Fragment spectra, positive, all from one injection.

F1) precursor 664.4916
523.473;1.000 [C33H63O4+]
95.086;0.194 [C7H11+]
81.070;0.141 [C6H9+]
109.101;0.118 [C8H13+]
509.457;0.095 [C32H61O4+]
97.101;0.090 [C7H13+]
83.086;0.084 [C6H11+]
111.117;0.067 [C8H15+]
123.117;0.067 [C9H15+]
85.101;0.063 [C6H13+]
-> Fragments are those of a phosphatidylethanolamine. Mass fits PE 30:0, C35H70NO8P, as [M+H]+. Sum composition; the individual chains are not resolved. RT 5.7 min.

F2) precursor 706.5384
551.504;1.000 [C35H67O4+]
95.086;0.204 [C7H11+]
81.070;0.162 [C6H9+]
109.101;0.135 [C8H13+]
83.086;0.110 [C6H11+]
97.101;0.101 [C7H13+]
123.117;0.073 [C9H15+]
85.101;0.064 [C6H13+]
111.117;0.044 [C8H15+]
137.132;0.037
-> Composition C38H77NO8P+; not identified further. Class: Glycerophospholipids. Confidence 1.00. RT 5.8 min.

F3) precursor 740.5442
551.504;1.000 [C35H67O4+]
95.086;0.181 [C7H11+]
81.070;0.133 [C6H9+]
109.101;0.117 [C8H13+]
83.086;0.090 [C6H11+]
97.101;0.089 [C7H13+]
123.117;0.061 [C9H15+]
85.101;0.050 [C6H13+]
111.117;0.049 [C8H15+]
299.258;0.048 [C18H35O3+]
-> [M+NH4]+ of PG 32:0, C38H75O10P (rule-based lipid annotation). RT 5.6 min.

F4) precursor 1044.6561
1044.657;1.000 [C52H91N7NaO13+ (precursor)]
391.268;0.220
481.264;0.129
320.232;0.116 [C16H31N3NaO2+]
463.255;0.067
594.348;0.060
365.252;0.057
671.465;0.056
693.422;0.052
742.506;0.049
-> Ion C52H91N7NaO13+, likely [M+Na]+ of C52H91N7O13; structure open. Confidence 0.98. RT 5.8 min.
Chance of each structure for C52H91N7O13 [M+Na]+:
- CC(C)CCCCCCCCCC1CC(=O)NC(CCC(=O)O)C(=O)NC(CC(C)C)C(=O)NC(CC(C)C)C(=O)NC(C(C)C)C(=O)NC(CC(=O)O)C(=O)NC(CC(C)C)C(=O)NC(C(C)C)C(=O)O1, p=30%
- CCC(C)CCCCCCCCC1CC(=O)NC(CCC(=O)O)C(=O)NC(CC(C)C)C(=O)NC(CC(C)C)C(=O)NC(C(C)C)C(=O)NC(CC(=O)O)C(=O)NC(CC(C)C)C(=O)NC(C(C)C)C(=O)O1, p=11%
- other, p=59%

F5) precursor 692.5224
551.504;1.000 [C35H67O4+]
537.488;0.601 [C34H65O4+]
95.086;0.318 [C7H11+]
81.070;0.244 [C6H9+]
109.101;0.215 [C8H13+]
83.086;0.160 [C6H11+]
97.101;0.142 [C7H13+]
123.117;0.117 [C9H15+]
85.101;0.113 [C6H13+]
111.117;0.075 [C8H15+]
-> Lipid: PE 32:0 (C37H74NO8P, [M+H]+). Only the total of carbons and double bonds is known. RT 5.6 min.

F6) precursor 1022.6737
86.097;1.000 [C5H12N+]
671.434;0.292
199.180;0.265 [C11H23N2O+]
201.124;0.263 [C9H17N2O3+]
370.260;0.247
328.186;0.217
227.176;0.213 [C12H23N2O2+]
84.045;0.208 [C4H6NO+]
185.165;0.187 [C10H21N2O+]
352.249;0.153
-> Level 3: C52H91N7O13 | [M+H]+ | Surfactin B or isomer | C1(=O)NC(CC(C)C)C(=O)OC(CCCCCCCCC(C)C)CC(=O)NC(CCC(=O)O)C(=O)NC(CC(C)C)C(=O)NC(CC(C)C)C(=O)NC(C(C)C)C(=O)NC(CC(=O)O)C(=O)NC1CC(C)C The spectrum does not place double bonds or branches. Compound class: Peptidomimetics. RT 5.8 min.

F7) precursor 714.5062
164.009;1.000 [C2H8NNaO4P+]
120.966;0.908
714.508;0.322 [C37H74NNaO8P+ (precursor)]
551.505;0.303 [C35H67O4+]
525.482;0.280
573.489;0.252
657.447;0.206 [C34H67NaO8P+]
671.462;0.185 [C35H69NaO8P+]
537.488;0.182
109.101;0.152 [C8H13+]
-> Ion C37H74NNaO8P+, likely [M+Na]+ of C37H74NO8P; structure open. Class: Glycerophospholipids. Confidence 0.95. RT 5.9 min.

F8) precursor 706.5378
551.504;1.000 [C35H67O4+]
95.086;0.192 [C7H11+]
81.070;0.149 [C6H9+]
109.101;0.122 [C8H13+]
97.101;0.097 [C7H13+]
83.086;0.092 [C6H11+]
123.117;0.073 [C9H15+]
85.101;0.066 [C6H13+]
111.117;0.048 [C8H15+]
137.133;0.038
-> Composition C38H77NO8P+; not identified further. Class: Glycerophospholipids. Confidence 1.00. RT 5.7 min.

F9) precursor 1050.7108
86.097;1.000 [C5H12N+]
227.176;0.312 [C12H23N2O2+]
201.124;0.291 [C9H17N2O3+]
84.045;0.265 [C4H6NO+]
685.453;0.244
199.180;0.228 [C11H23N2O+]
384.275;0.227
342.203;0.174
366.265;0.150
441.271;0.148
-> Ion C54H96N7O13+, likely [M+H]+ of C54H95N7O13; structure open. Class: Peptidomimetics. Confidence 0.94. RT 5.9 min.
Chance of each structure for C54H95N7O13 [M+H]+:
- Surfactin D, CC(C)CCCCCCCCCCC1CC(=O)NC(CCC(=O)O)C(=O)NC(CC(C)C)C(=O)NC(CC(C)C)C(=O)NC(C(C)C)C(=O)NC(CC(=O)O)C(=O)NC(CC(C)C)C(=O)NC(CC(C)C)C(=O)O1, p=15%
- CCCCCCCCCCCCCC1CC(=O)NC(CCC(=O)O)C(=O)NC(CC(C)C)C(=O)NC(CC(C)C)C(=O)NC(C(C)C)C(=O)NC(CC(=O)O)C(=O)NC(CC(C)C)C(=O)NC(CC(C)C)C(=O)O1 (in silico), p=14%
- CCC(C)C1NC(=O)C(CC(C)C)NC(=O)C(CC(=O)O)NC(=O)C(C(C)C)NC(=O)C(CC(C)C)NC(=O)C(CC(C)C)NC(=O)C(CCC(=O)O)NC(=O)CC(CCCCCCCCCCC(C)C)OC1=O (in silico), p=4%
- other, p=67%

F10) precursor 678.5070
523.473;1.000 [C33H63O4+]
537.488;0.657 [C34H65O4+]
95.086;0.285 [C7H11+]
81.070;0.230 [C6H9+]
109.101;0.164 [C8H13+]
83.086;0.155 [C6H11+]
97.101;0.113 [C7H13+]
85.101;0.111 [C6H13+]
123.117;0.108 [C9H15+]
111.117;0.092 [C8H15+]
-> Lipid: PE 31:0 (C36H72NO8P, [M+H]+). Sum composition; the individual chains are not resolved. RT 5.9 min.

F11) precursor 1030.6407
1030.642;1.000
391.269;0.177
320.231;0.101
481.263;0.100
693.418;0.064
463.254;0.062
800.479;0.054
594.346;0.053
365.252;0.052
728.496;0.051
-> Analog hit: Surfactin B | CC(C)CCCCCCCCC1CC(=O)NC(CCC(=O)O)C(=O)NC(CC(C)C)C(=O)NC(CC(C)C)C(=O)NC(C(C)C)C(=O)NC(CC(=O)O)C(=O)NC(CC(C)C)C(=O)NC(CC(C)C)C(=O)O1 | [M+Na]+ | delta -14.0157 | -CH2. So [M+Na]+ of C51H89N7O13. Reads as one CH2 fewer (demethylated form or lower homolog). RT 5.7 min.

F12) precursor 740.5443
551.504;1.000 [C35H67O4+]
95.086;0.169 [C7H11+]
81.070;0.131 [C6H9+]
109.101;0.088 [C8H13+]
83.086;0.087 [C6H11+]
97.101;0.068 [C7H13+]
111.117;0.050 [C8H15+]
299.258;0.049 [C18H35O3+]
123.117;0.048 [C9H15+]
85.101;0.046 [C6H13+]
-> [M+NH4]+ of PG 32:0, C38H75O10P (rule-based lipid annotation). Sum composition; the individual chains are not resolved. RT 5.7 min.

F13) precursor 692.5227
551.504;1.000 [C35H67O4+]
537.488;0.516 [C34H65O4+]
95.086;0.347 [C7H11+]
81.070;0.250 [C6H9+]
109.101;0.204 [C8H13+]
83.086;0.180 [C6H11+]
97.101;0.149 [C7H13+]
123.117;0.112 [C9H15+]
85.101;0.108 [C6H13+]
111.117;0.079 [C8H15+]
-> [M+H]+ of PE 32:0, C37H74NO8P (rule-based lipid annotation). RT 5.4 min.

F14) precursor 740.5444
551.504;1.000 [C35H67O4+]
95.086;0.162 [C7H11+]
81.070;0.119 [C6H9+]
109.101;0.104 [C8H13+]
83.086;0.085 [C6H11+]
97.101;0.082 [C7H13+]
123.117;0.062 [C9H15+]
111.117;0.047 [C8H15+]
85.101;0.042 [C6H13+]
299.259;0.037
-> Level 3: PG 32:0 | C38H75O10P | [M+NH4]+. Sum composition; the individual chains are not resolved. RT 5.9 min.

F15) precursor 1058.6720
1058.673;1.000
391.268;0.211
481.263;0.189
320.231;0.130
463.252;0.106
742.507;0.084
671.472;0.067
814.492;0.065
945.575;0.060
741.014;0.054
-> Ion C53H93N7NaO13+, likely [M+Na]+ of C53H93N7O13; structure open. Class: Peptidomimetics. Confidence 0.87. RT 5.7 min.

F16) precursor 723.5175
551.504;1.000 [C35H67O4+]
95.086;0.256 [C7H11+]
81.070;0.163 [C6H9+]
109.101;0.145 [C8H13+]
83.086;0.128 [C6H11+]
97.101;0.115 [C7H13+]
123.117;0.082 [C9H15+]
85.101;0.073 [C6H13+]
299.258;0.072 [C18H35O3+]
111.117;0.059 [C8H15+]
-> Ion C38H76O10P+, likely [M+H]+ of C38H75O10P; structure open. Class: Glycerophospholipids. Confidence 0.98. RT 5.5 min.

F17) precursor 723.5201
551.504;1.000 [C35H67O4+]
95.086;0.248 [C7H11+]
81.070;0.190 [C6H9+]
109.101;0.152 [C8H13+]
83.086;0.115 [C6H11+]
97.101;0.114 [C7H13+]
123.117;0.089 [C9H15+]
299.258;0.079 [C18H35O3+]
85.101;0.075 [C6H13+]
111.117;0.059 [C8H15+]
-> Ion C38H76O10P+, likely [M+H]+ of C38H75O10P; structure open. Class: Glycerophospholipids. Confidence 0.98. RT 5.5 min.

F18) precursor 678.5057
523.473;1.000 [C33H63O4+]
537.488;0.613 [C34H65O4+]
95.086;0.286 [C7H11+]
81.070;0.247 [C6H9+]
109.101;0.175 [C8H13+]
83.086;0.131 [C6H11+]
97.101;0.114 [C7H13+]
85.101;0.111 [C6H13+]
123.117;0.099 [C9H15+]
111.117;0.078 [C8H15+]
-> phosphatidylethanolamine; PE 31:0; C36H72NO8P; [M+H]+. RT 5.8 min.

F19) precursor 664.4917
523.472;1.000 [C33H63O4+]
95.086;0.226 [C7H11+]
81.070;0.160 [C6H9+]
109.101;0.122 [C8H13+]
509.457;0.110 [C32H61O4+]
83.086;0.095 [C6H11+]
97.101;0.092 [C7H13+]
123.117;0.085 [C9H15+]
111.117;0.071 [C8H15+]
85.101;0.069 [C6H13+]
-> PE 30:0, C35H70NO8P, [M+H]+; phosphatidylethanolamine by its class-specific fragments. Sum composition; the individual chains are not resolved. RT 5.5 min.

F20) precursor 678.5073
523.472;1.000 [C33H63O4+]
537.488;0.871 [C34H65O4+]
95.086;0.383 [C7H11+]
81.070;0.292 [C6H9+]
109.101;0.233 [C8H13+]
83.086;0.187 [C6H11+]
97.101;0.151 [C7H13+]
123.117;0.140 [C9H15+]
85.101;0.138 [C6H13+]
111.117;0.107 [C8H15+]
-> PE 31:0, C36H72NO8P, [M+H]+; phosphatidylethanolamine by its class-specific fragments. Only the total of carbons and double bonds is known. RT 5.7 min.

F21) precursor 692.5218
551.504;1.000 [C35H67O4+]
537.488;0.672 [C34H65O4+]
95.086;0.328 [C7H11+]
81.070;0.266 [C6H9+]
109.101;0.200 [C8H13+]
83.086;0.150 [C6H11+]
97.101;0.149 [C7H13+]
85.101;0.109 [C6H13+]
123.117;0.091 [C9H15+]
111.117;0.082 [C8H15+]
-> Level 3: PE 32:0 | C37H74NO8P | [M+H]+. Only the total of carbons and double bonds is known. RT 5.8 min.

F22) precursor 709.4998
537.488;1.000 [C34H65O4+]
95.086;0.271 [C7H11+]
81.070;0.212 [C6H9+]
554.513;0.192
109.101;0.168 [C8H13+]
83.086;0.153 [C6H11+]
97.101;0.128 [C7H13+]
123.117;0.099 [C9H15+]
85.101;0.084 [C6H13+]
299.259;0.073 [C18H35O3+]
-> Ion C37H74O10P+, likely [M+H]+ of C37H73O10P; structure open. Class: Glycerophospholipids. Confidence 0.98. RT 5.5 min.

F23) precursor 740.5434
551.504;1.000 [C35H67O4+]
95.086;0.173 [C7H11+]
81.070;0.140 [C6H9+]
109.101;0.112 [C8H13+]
83.086;0.096 [C6H11+]
97.101;0.080 [C7H13+]
123.117;0.069 [C9H15+]
85.101;0.051 [C6H13+]
111.117;0.049 [C8H15+]
299.258;0.044 [C18H35O3+]
-> Fragments are those of a phosphatidylglycerol (or its isomer BMP). Mass fits PG 32:0, C38H75O10P, as [M+NH4]+. RT 5.5 min.

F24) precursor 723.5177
551.504;1.000 [C35H67O4+]
95.086;0.241 [C7H11+]
81.070;0.171 [C6H9+]
109.101;0.144 [C8H13+]
97.101;0.115 [C7H13+]
83.086;0.115 [C6H11+]
123.117;0.093 [C9H15+]
299.258;0.083 [C18H35O3+]
85.101;0.071 [C6H13+]
111.117;0.061 [C8H15+]
-> Ion C38H76O10P+, likely [M+H]+ of C38H75O10P; structure open. Class: Glycerophospholipids. Confidence 0.98. RT 5.6 min.

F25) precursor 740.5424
551.504;1.000 [C35H67O4+]
95.086;0.192 [C7H11+]
81.070;0.155 [C6H9+]
109.101;0.135 [C8H13+]
83.086;0.092 [C6H11+]
97.101;0.083 [C7H13+]
85.101;0.060 [C6H13+]
123.117;0.052 [C9H15+]
299.259;0.047 [C18H35O3+]
111.117;0.035
-> Fragments are those of a phosphatidylglycerol (or its isomer BMP). Mass fits PG 32:0, C38H75O10P, as [M+NH4]+. Sum composition; the individual chains are not resolved. RT 5.8 min.

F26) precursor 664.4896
523.472;1.000 [C33H63O4+]
95.086;0.211 [C7H11+]
81.070;0.191 [C6H9+]
509.458;0.144 [C32H61O4+]
109.101;0.113 [C8H13+]
83.086;0.087 [C6H11+]
97.101;0.081 [C7H13+]
268.264;0.064 [C17H34NO+]
85.101;0.062 [C6H13+]
123.117;0.058 [C9H15+]
-> Level 3: PE 30:0 | C35H70NO8P | [M+H]+. RT 5.8 min.

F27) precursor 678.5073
537.488;1.000 [C34H65O4+]
523.472;0.932 [C33H63O4+]
95.086;0.408 [C7H11+]
81.070;0.311 [C6H9+]
109.101;0.233 [C8H13+]
83.086;0.195 [C6H11+]
97.101;0.163 [C7H13+]
85.101;0.143 [C6H13+]
123.117;0.140 [C9H15+]
111.117;0.109 [C8H15+]
-> [M+H]+ of PE 31:0, C36H72NO8P (rule-based lipid annotation). Only the total of carbons and double bonds is known. RT 5.5 min.

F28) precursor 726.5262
537.488;1.000 [C34H65O4+]
95.086;0.149 [C7H11+]
81.070;0.126 [C6H9+]
109.101;0.099 [C8H13+]
83.086;0.079 [C6H11+]
97.101;0.071 [C7H13+]
85.101;0.055 [C6H13+]
123.117;0.051 [C9H15+]
111.117;0.045 [C8H15+]
299.259;0.037
-> Lipid: PG 31:0 (C37H73O10P, [M+NH4]+). Sum composition; the individual chains are not resolved. RT 5.9 min.

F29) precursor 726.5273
537.488;1.000 [C34H65O4+]
95.086;0.148 [C7H11+]
81.070;0.107 [C6H9+]
109.101;0.093 [C8H13+]
83.086;0.082 [C6H11+]
97.101;0.052 [C7H13+]
123.117;0.047 [C9H15+]
85.101;0.041 [C6H13+]
111.117;0.039
137.133;0.035
-> PG 31:0, C37H73O10P, [M+NH4]+; phosphatidylglycerol (or its isomer BMP) by its class-specific fragments. RT 5.7 min.

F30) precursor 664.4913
523.472;1.000 [C33H63O4+]
95.086;0.250 [C7H11+]
81.070;0.198 [C6H9+]
109.101;0.145 [C8H13+]
509.458;0.119 [C32H61O4+]
83.086;0.115 [C6H11+]
97.101;0.096 [C7H13+]
123.117;0.072 [C9H15+]
137.133;0.072 [C10H17+]
85.101;0.069 [C6H13+]
-> [M+H]+ of PE 30:0, C35H70NO8P (rule-based lipid annotation). RT 5.8 min.

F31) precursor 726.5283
537.488;1.000 [C34H65O4+]
95.086;0.178 [C7H11+]
81.070;0.166 [C6H9+]
83.086;0.099 [C6H11+]
109.101;0.098 [C8H13+]
97.101;0.084 [C7H13+]
85.101;0.065 [C6H13+]
111.117;0.053 [C8H15+]
123.117;0.049 [C9H15+]
299.259;0.031
-> PG 31:0, C37H73O10P, [M+NH4]+; phosphatidylglycerol (or its isomer BMP) by its class-specific fragments. RT 5.8 min.

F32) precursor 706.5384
551.504;1.000 [C35H67O4+]
95.086;0.227 [C7H11+]
81.070;0.171 [C6H9+]
109.101;0.138 [C8H13+]
83.086;0.123 [C6H11+]
97.101;0.108 [C7H13+]
123.117;0.084 [C9H15+]
85.101;0.068 [C6H13+]
111.117;0.055 [C8H15+]
137.133;0.042 [C10H17+]
-> Composition C38H77NO8P+; not identified further. Class: Glycerophospholipids. Confidence 1.00. RT 5.5 min.

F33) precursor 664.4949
523.473;1.000 [C33H63O4+]
95.086;0.234 [C7H11+]
81.070;0.140 [C6H9+]
509.457;0.135 [C32H61O4+]
123.117;0.116 [C9H15+]
83.086;0.105 [C6H11+]
97.101;0.105 [C7H13+]
109.101;0.091 [C8H13+]
85.101;0.070 [C6H13+]
111.117;0.063 [C8H15+]
-> PE 30:0, C35H70NO8P, [M+H]+; phosphatidylethanolamine by its class-specific fragments. RT 5.8 min.

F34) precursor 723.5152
551.504;1.000 [C35H67O4+]
95.086;0.245 [C7H11+]
81.070;0.210 [C6H9+]
109.101;0.175 [C8H13+]
97.101;0.127 [C7H13+]
83.086;0.109 [C6H11+]
299.259;0.097 [C18H35O3+]
85.101;0.078 [C6H13+]
123.117;0.064 [C9H15+]
137.133;0.056 [C10H17+]
-> Ion C38H76O10P+, likely [M+H]+ of C38H75O10P; structure open. Class: Glycerophospholipids. Confidence 0.98. RT 5.9 min.

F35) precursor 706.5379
551.504;1.000 [C35H67O4+]
95.086;0.203 [C7H11+]
81.070;0.146 [C6H9+]
109.101;0.121 [C8H13+]
97.101;0.106 [C7H13+]
83.086;0.087 [C6H11+]
123.117;0.078 [C9H15+]
85.101;0.062 [C6H13+]
111.117;0.048 [C8H15+]
137.133;0.037
-> Composition C38H77NO8P+; not identified further. Class: Glycerophospholipids. Confidence 1.00. RT 5.9 min.

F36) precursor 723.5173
551.503;1.000 [C35H67O4+]
95.086;0.305 [C7H11+]
81.070;0.204 [C6H9+]
97.101;0.172 [C7H13+]
83.086;0.144 [C6H11+]
109.101;0.119 [C8H13+]
85.101;0.072 [C6H13+]
299.258;0.067 [C18H35O3+]
111.117;0.064 [C8H15+]
123.117;0.054 [C9H15+]
-> Ion C38H76O10P+, likely [M+H]+ of C38H75O10P; structure open. Confidence 0.98. RT 5.9 min.

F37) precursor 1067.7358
86.097;1.000 [C5H12N+]
685.447;0.341
84.045;0.260 [C4H6NO+]
199.181;0.259 [C11H23N2O+]
338.233;0.248
227.176;0.221 [C12H23N2O2+]
356.244;0.216
201.124;0.187 [C9H17N2O3+]
328.187;0.157
441.273;0.138
-> [M+NH4]+ of C54H95N7O13: Surfactin D, CC(C)CCCCCCCCCCC1CC(=O)NC(CCC(=O)O)C(=O)NC(CC(C)C)C(=O)NC(CC(C)C)C(=O)NC(C(C)C)C(=O)NC(CC(=O)O)C(=O)NC(CC(C)C)C(=O)NC(CC(C)C)C(=O)O1, or an isomer much like it. Class: Peptidomimetics. Confidence 0.95. RT 5.7 min.

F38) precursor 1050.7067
86.097;1.000 [C5H12N+]
199.180;0.320 [C11H23N2O+]
685.448;0.259
227.176;0.248 [C12H23N2O2+]
201.124;0.206 [C9H17N2O3+]
84.045;0.168 [C4H6NO+]
384.276;0.158
229.119;0.134
366.265;0.118
102.055;0.109 [C4H8NO2+]
-> Ion C54H96N7O13+, likely [M+H]+ of C54H95N7O13; structure open. Class: Peptidomimetics. Confidence 0.93. RT 5.9 min.
Chance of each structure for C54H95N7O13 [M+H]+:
- Surfactin D, CC(C)CCCCCCCCCCC1CC(=O)NC(CCC(=O)O)C(=O)NC(CC(C)C)C(=O)NC(CC(C)C)C(=O)NC(C(C)C)C(=O)NC(CC(=O)O)C(=O)NC(CC(C)C)C(=O)NC(CC(C)C)C(=O)O1, p=15%
- CCCCCCCCCCCCCC1CC(=O)NC(CCC(=O)O)C(=O)NC(CC(C)C)C(=O)NC(CC(C)C)C(=O)NC(C(C)C)C(=O)NC(CC(=O)O)C(=O)NC(CC(C)C)C(=O)NC(CC(C)C)C(=O)O1 (in silico), p=14%
- CCC(C)C1NC(=O)C(CC(C)C)NC(=O)C(CC(=O)O)NC(=O)C(C(C)C)NC(=O)C(CC(C)C)NC(=O)C(CC(C)C)NC(=O)C(CCC(=O)O)NC(=O)CC(CCCCCCCCCCC(C)C)OC1=O (in silico), p=4%
- other, p=67%

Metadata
Species: Bacillus subtilis
Instrument: Q Exactive
Preparation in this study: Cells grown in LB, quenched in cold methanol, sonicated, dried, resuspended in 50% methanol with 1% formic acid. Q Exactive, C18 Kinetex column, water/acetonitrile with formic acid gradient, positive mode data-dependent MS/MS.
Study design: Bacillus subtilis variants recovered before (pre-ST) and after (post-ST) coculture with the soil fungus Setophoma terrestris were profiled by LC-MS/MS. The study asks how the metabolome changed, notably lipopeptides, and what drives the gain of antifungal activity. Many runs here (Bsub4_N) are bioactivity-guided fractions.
Study: Bacillus-Fungus interaction IV
Keywords: metabolomics, microbial ecology, chemical ecology
